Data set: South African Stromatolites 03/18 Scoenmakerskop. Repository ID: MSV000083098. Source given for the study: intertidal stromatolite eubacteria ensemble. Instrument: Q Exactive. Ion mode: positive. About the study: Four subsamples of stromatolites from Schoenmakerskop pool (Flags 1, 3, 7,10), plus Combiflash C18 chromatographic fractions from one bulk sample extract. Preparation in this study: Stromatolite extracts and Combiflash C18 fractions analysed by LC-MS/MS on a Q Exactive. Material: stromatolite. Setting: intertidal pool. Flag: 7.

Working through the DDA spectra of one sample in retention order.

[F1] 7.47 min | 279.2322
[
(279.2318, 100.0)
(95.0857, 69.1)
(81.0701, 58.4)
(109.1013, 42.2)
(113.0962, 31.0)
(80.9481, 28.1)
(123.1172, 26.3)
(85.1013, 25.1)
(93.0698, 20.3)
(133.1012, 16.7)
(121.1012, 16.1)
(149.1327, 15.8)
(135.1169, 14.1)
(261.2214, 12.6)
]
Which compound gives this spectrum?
Ion formula C18H31O2+; adduct and structure open. (p = 1.00).
Peak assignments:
- m/z 279.2318 C18H31O2+ precursor
- m/z 261.2214 C18H29O+
- m/z 149.1327 C11H17+
- m/z 135.1169 C10H15+
- m/z 133.1012 C10H13+
- m/z 123.1172 C9H15+
- m/z 121.1012 C9H13+
- m/z 113.0962 C7H13O+
- m/z 109.1013 C8H13+
- m/z 95.0857 C7H11+
- m/z 93.0698 C7H9+
- m/z 85.1013 C6H13+
- m/z 81.0701 C6H9+

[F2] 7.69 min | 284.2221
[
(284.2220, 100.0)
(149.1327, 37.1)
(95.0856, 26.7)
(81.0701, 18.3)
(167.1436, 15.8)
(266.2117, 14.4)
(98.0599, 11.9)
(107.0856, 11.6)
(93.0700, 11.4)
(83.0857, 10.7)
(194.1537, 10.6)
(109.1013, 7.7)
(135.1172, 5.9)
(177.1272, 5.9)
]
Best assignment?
Ion formula C16H30NO3+; adduct and structure open. (p = 1.00).
Peak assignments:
- m/z 284.2220 C16H30NO3+ precursor
- m/z 266.2117 C16H28NO2+
- m/z 194.1537 C12H20NO+
- m/z 167.1436 C11H19O+
- m/z 149.1327 C11H17+
- m/z 135.1172 C10H15+
- m/z 109.1013 C8H13+
- m/z 107.0856 C8H11+
- m/z 98.0599 C5H8NO+
- m/z 95.0856 C7H11+
- m/z 93.0700 C7H9+
- m/z 83.0857 C6H11+
- m/z 81.0701 C6H9+

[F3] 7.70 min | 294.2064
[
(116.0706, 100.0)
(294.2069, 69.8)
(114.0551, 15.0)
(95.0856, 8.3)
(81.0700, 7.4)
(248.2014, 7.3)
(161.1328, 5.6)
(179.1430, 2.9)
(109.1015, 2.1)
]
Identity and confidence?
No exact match. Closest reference: FA 12:2 amide of alanine ([M+H]+ 268.1907), shifted by +26.0157 (+C2H2). 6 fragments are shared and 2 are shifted. That gives C17H27NO3 ([M+H]+). The link is tentative.
Peak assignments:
- m/z 294.2069 C17H28NO3+ precursor
- m/z 179.1430 C12H19O+
- m/z 161.1328 C12H17+
- m/z 116.0706 C5H10NO2+
- m/z 114.0551 C5H8NO2+
- m/z 109.1015 C8H13+
- m/z 95.0856 C7H11+
- m/z 81.0700 C6H9+

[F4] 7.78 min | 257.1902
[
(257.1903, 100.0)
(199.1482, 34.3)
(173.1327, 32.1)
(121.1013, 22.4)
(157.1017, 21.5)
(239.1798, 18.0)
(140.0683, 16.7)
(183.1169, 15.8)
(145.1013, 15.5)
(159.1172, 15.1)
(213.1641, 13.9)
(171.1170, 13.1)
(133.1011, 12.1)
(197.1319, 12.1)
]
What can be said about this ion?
Ion formula C18H25O+; adduct and structure open. (p = 1.00).
Peak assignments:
- m/z 257.1903 C18H25O+ precursor
- m/z 239.1798 C18H23+
- m/z 213.1641 C16H21+
- m/z 199.1482 C15H19+
- m/z 197.1319 C15H17+
- m/z 183.1169 C14H15+
- m/z 173.1327 C13H17+
- m/z 171.1170 C13H15+
- m/z 159.1172 C12H15+
- m/z 157.1017 C12H13+
- m/z 145.1013 C11H13+
- m/z 133.1011 C10H13+
- m/z 121.1013 C9H13+

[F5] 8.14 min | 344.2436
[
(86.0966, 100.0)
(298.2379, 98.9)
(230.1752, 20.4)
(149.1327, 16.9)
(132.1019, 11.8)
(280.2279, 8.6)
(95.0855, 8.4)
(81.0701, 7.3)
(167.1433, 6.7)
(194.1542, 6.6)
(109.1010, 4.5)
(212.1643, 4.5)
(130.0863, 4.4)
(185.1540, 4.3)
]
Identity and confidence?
Ion formula C18H34NO5+; adduct and structure open. Class: Carboxylic acids and derivatives. (p = 1.00).
Peak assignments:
- m/z 298.2379 C17H32NO3+
- m/z 280.2279 C17H30NO2+
- m/z 230.1752 C12H24NO3+
- m/z 212.1643 C12H22NO2+
- m/z 194.1542 C12H20NO+
- m/z 185.1540 C11H21O2+
- m/z 167.1433 C11H19O+
- m/z 149.1327 C11H17+
- m/z 132.1019 C6H14NO2+
- m/z 130.0863 C6H12NO2+
- m/z 109.1010 C8H13+
- m/z 95.0855 C7H11+
- m/z 86.0966 C5H12N+
- m/z 81.0701 C6H9+

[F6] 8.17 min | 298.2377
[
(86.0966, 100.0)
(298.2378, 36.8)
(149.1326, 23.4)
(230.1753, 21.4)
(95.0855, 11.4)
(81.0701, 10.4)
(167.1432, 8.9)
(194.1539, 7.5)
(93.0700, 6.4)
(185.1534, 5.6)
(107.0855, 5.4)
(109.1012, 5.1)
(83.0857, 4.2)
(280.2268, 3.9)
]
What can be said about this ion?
Ion formula C17H32NO3+; adduct and structure open. (p = 1.00) Possibly an in-source product of F5.
Peak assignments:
- m/z 298.2378 C17H32NO3+ precursor
- m/z 230.1753 C12H24NO3+
- m/z 194.1539 C12H20NO+
- m/z 185.1534 C11H21O2+
- m/z 167.1432 C11H19O+
- m/z 149.1326 C11H17+
- m/z 109.1012 C8H13+
- m/z 107.0855 C8H11+
- m/z 95.0855 C7H11+
- m/z 93.0700 C7H9+
- m/z 86.0966 C5H12N+
- m/z 83.0857 C6H11+
- m/z 81.0701 C6H9+

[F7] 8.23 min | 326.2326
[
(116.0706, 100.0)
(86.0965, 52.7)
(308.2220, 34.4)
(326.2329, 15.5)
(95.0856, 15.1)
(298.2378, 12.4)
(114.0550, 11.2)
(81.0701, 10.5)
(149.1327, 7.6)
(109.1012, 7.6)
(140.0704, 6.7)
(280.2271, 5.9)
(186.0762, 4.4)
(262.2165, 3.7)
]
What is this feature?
Ion formula C18H32NO4+; adduct and structure open. Class: Carboxylic acids and derivatives. (p = 1.00).
Peak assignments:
- m/z 326.2329 C18H32NO4+ precursor
- m/z 308.2220 C18H30NO3+
- m/z 298.2378 C17H32NO3+
- m/z 280.2271 C17H30NO2+
- m/z 186.0762 C8H12NO4+
- m/z 149.1327 C11H17+
- m/z 140.0704 C7H10NO2+
- m/z 116.0706 C5H10NO2+
- m/z 114.0550 C5H8NO2+
- m/z 109.1012 C8H13+
- m/z 95.0856 C7H11+
- m/z 86.0965 C5H12N+
- m/z 81.0701 C6H9+

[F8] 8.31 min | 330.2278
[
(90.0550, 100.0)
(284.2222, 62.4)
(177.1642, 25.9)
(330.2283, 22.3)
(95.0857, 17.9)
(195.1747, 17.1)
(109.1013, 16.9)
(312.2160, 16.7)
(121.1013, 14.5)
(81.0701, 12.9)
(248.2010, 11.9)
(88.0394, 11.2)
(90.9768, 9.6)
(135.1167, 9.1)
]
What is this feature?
Ion C17H32NO5+, likely [M+H]+ of C17H31NO5; structure open. (p = 0.97).
Candidates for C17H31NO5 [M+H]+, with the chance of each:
- 14-[[(1S)-1-carboxyethyl]amino]-14-oxotetradecanoic acid, CC(NC(=O)CCCCCCCCCCCCC(=O)O)C(=O)O (in silico): 17%
- not listed: 83%
Peak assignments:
- m/z 330.2283 C17H32NO5+ precursor
- m/z 284.2222 C16H30NO3+
- m/z 248.2010 C16H26NO+
- m/z 195.1747 C13H23O+
- m/z 177.1642 C13H21+
- m/z 135.1167 C10H15+
- m/z 121.1013 C9H13+
- m/z 109.1013 C8H13+
- m/z 95.0857 C7H11+
- m/z 90.0550 C3H8NO2+
- m/z 88.0394 C3H6NO2+
- m/z 81.0701 C6H9+
